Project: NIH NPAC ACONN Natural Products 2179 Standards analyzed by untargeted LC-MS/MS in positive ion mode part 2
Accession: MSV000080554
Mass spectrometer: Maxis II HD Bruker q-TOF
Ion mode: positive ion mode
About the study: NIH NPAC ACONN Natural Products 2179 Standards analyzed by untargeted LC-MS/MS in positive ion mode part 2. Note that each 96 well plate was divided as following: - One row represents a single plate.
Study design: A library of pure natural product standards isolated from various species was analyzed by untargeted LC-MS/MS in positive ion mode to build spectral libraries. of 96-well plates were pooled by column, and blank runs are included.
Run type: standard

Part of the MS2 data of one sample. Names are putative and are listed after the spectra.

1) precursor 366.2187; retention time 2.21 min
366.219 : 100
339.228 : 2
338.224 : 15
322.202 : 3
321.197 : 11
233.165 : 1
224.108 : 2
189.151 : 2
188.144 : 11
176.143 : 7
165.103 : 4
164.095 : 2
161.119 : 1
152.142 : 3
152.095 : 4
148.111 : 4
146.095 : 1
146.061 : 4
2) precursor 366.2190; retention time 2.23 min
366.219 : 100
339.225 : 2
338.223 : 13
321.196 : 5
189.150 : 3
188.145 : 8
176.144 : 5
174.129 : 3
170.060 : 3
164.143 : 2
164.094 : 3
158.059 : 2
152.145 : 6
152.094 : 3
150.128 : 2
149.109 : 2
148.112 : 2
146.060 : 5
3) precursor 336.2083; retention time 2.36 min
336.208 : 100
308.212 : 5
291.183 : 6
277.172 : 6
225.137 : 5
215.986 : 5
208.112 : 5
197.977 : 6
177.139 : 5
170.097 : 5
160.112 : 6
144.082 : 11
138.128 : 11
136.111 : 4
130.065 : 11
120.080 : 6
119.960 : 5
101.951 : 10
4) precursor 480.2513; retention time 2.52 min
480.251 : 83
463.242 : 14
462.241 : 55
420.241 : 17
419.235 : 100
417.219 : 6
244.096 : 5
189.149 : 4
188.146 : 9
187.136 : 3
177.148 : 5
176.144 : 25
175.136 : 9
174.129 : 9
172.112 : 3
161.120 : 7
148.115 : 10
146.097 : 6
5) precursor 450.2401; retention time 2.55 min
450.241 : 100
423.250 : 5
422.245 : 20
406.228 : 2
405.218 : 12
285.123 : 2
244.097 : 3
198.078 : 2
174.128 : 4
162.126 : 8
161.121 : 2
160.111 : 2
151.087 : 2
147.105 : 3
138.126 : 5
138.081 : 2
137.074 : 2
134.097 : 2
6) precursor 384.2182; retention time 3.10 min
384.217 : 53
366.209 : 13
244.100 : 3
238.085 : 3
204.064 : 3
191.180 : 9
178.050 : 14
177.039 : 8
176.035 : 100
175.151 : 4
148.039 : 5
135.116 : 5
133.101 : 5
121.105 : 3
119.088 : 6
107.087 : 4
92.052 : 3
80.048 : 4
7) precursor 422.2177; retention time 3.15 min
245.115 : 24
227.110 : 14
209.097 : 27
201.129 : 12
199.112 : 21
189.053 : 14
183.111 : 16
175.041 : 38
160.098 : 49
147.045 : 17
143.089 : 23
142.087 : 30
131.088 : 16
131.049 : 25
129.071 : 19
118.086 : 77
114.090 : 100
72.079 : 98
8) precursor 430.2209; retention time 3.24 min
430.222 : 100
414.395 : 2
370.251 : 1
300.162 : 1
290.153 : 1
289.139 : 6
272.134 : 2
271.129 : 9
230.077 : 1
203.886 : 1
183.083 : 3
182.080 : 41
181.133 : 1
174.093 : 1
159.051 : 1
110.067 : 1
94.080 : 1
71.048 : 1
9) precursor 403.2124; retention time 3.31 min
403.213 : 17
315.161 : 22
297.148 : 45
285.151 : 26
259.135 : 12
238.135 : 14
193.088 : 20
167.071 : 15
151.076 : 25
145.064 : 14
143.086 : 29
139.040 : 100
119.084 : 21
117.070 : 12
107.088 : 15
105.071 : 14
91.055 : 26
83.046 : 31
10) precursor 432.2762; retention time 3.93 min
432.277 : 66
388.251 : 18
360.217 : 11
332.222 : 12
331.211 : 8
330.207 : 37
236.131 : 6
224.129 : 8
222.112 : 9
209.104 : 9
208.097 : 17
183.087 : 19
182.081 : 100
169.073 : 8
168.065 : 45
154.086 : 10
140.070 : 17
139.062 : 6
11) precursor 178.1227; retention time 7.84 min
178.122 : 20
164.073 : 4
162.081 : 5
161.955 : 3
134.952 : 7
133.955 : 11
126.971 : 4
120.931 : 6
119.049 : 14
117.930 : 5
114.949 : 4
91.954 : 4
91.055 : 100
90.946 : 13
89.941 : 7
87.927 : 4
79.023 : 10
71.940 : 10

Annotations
1 (366.2187): C22H28N3O2+; most likely C22H27N3O2 as [M+H]+. No structure assigned. (p = 0.96)
2 (366.2190): C22H28N3O2+; most likely C22H27N3O2 as [M+H]+. No structure assigned.
3 (336.2083): C21H26N3O+; most likely C21H25N3O as [M+H]+. No structure assigned.
Ranked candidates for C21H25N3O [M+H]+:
  CC1(C)c2[nH]c3ccccc3c2CC23CN4CCCC4(CC21)C(=O)N3 (13%)
  CC1(C)c2[nH]c3ccccc3c2CC23NC(=O)C4(CCCN42)CCC13 (5%)
  none of these (82%)
4 (480.2513): C27H34N3O5+; most likely C27H33N3O5 as [M+H]+. No structure assigned.
5 (450.2401): C26H32N3O4+; most likely C26H31N3O4 as [M+H]+. No structure assigned. (p = 0.96).
Ranked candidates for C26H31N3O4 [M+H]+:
  Cycloexpansamine A, CC1(C)CC(=O)c2c(O)ccc3c2N1C(=O)C31CC23CN4CCCC4(CC2C1(C)C)C(=O)N3 (12%)
  none of these (88%)
6 (384.2182): C23H30NO4+; most likely C23H29NO4 as [M+H]+. No structure assigned. Class: Isoindoles and derivatives.
Ranked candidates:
  CC1CCC2C(C)(C)C(O)CCC2(C)C12Cc1c(O)cc3c(c1O2)C=NC3=O as [M+H]+ (in silico) (9%)
  Chartarlactam J, CC1CCC2C(C)(C)C(O)C(O)CC2(C)C12Cc1c(O)cc3c(c1O2)CN=C3O as [M+H-H2O]+ (7%)
  none of these (84%)
7 (422.2177): Composition C22H32NO7+; not identified further.
8 (430.2209): Composition C22H33NNaO6+; not identified further.
9 (403.2124): [M+H]+ of C23H30O6: Citreoviridin, COc1cc(=O)oc(C=CC=CC=CC(C)=CC2(C)OC(C)C(C)(O)C2O)c1C, or an isomer much like it. (p = 0.93).
Ranked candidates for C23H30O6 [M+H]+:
  Citreoviridin, COc1cc(=O)oc(C=CC=CC=CC(C)=CC2(C)OC(C)C(C)(O)C2O)c1C (46%)
  Citreoviridin 1b, COc1cc(C=CC=CC=CC(C)=CC2(C)OC(C)C(C)(O)C2O)oc(=O)c1C (30%)
  none of these (24%)
10 (432.2762): C25H38NO5+; most likely C25H37NO5 as [M+H]+. No structure assigned. Class: Prenol lipids.
Ranked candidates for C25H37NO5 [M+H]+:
  Piericidin C1, COc1nc(CC=C(C)CC=CC(C)=CC(C)C(O)C2(C)OC2C)c(C)c(O)c1OC (39%)
  none of these (61%)
11 (178.1227): Composition C11H16NO+; not identified further. (p = 0.96)
